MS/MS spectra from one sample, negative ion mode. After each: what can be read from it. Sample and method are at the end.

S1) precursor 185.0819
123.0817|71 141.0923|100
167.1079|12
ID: Ion formula C9H13O4-; adduct and structure open. Estimated probability 1.00.
Possible structures for C9H14O4 [M-H]- (probability): 1,1-Cyclopentanediacetic acid, O=C(O)CC1(CC(=O)O)CCCC1: 0.14 | something else: 0.86
Annotated peaks: 123.0817 C8H11O- | 141.0923 C8H13O2-

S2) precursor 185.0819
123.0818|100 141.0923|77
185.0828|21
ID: Ion C9H13O4-, likely [M-H]- of C9H14O4; structure open. Estimated probability 0.99.
Annotated peaks: 123.0818 C8H11O- | 141.0923 C8H13O2- | 185.0828 C9H13O4- (precursor)

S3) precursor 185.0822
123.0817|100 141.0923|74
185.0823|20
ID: Ion C9H13O4-, likely [M-H]- of C9H14O4; structure open. Estimated probability 0.99.
Annotated peaks: 123.0817 C8H11O- | 141.0923 C8H13O2- | 185.0823 C9H13O4- (precursor)

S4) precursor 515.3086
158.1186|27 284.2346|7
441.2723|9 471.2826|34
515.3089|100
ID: Ion formula C24H43N4O8-; adduct and structure open. Likely class: Carboxylic acids and derivatives. Estimated probability 0.96.
Annotated peaks: 158.1186 C8H16NO2- | 284.2346 C15H30N3O2- | 441.2723 C21H37N4O6- | 471.2826 C22H39N4O7- | 515.3089 C24H43N4O8- (precursor)

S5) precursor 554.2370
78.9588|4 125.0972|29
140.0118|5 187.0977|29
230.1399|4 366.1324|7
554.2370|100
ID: Ion formula C23H41NO12P-; adduct and structure open. Likely class: Glycerophospholipids. Estimated probability 1.00.
Annotated peaks: 78.9588 O3P- | 125.0972 C8H13O- | 140.0118 C2H7NO4P- | 187.0977 C9H15O4- | 230.1399 C11H20NO4- | 366.1324 C14H25NO8P- | 554.2370 C23H41NO12P- (precursor)

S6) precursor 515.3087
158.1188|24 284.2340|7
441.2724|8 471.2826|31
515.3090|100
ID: Ion formula C24H43N4O8-; adduct and structure open. Likely class: Carboxylic acids and derivatives. Estimated probability 0.96.
Annotated peaks: 158.1188 C8H16NO2- | 284.2340 C15H30N3O2- | 441.2724 C21H37N4O6- | 471.2826 C22H39N4O7- | 515.3090 C24H43N4O8- (precursor)

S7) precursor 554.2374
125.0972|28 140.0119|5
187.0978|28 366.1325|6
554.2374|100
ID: Ion formula C23H41NO12P-; adduct and structure open. Likely class: Glycerophospholipids. Estimated probability 1.00.
Annotated peaks: 125.0972 C8H13O- | 140.0119 C2H7NO4P- | 187.0978 C9H15O4- | 366.1325 C14H25NO8P- | 554.2374 C23H41NO12P- (precursor)

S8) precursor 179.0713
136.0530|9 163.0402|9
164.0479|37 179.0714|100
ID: Ion C10H11O3-, likely [M-H]- of C10H12O3; structure open. Estimated probability 0.99.
Annotated peaks: 136.0530 C8H8O2-• | 163.0402 C9H7O3- | 164.0479 C9H8O3-• | 179.0714 C10H11O3- (precursor)
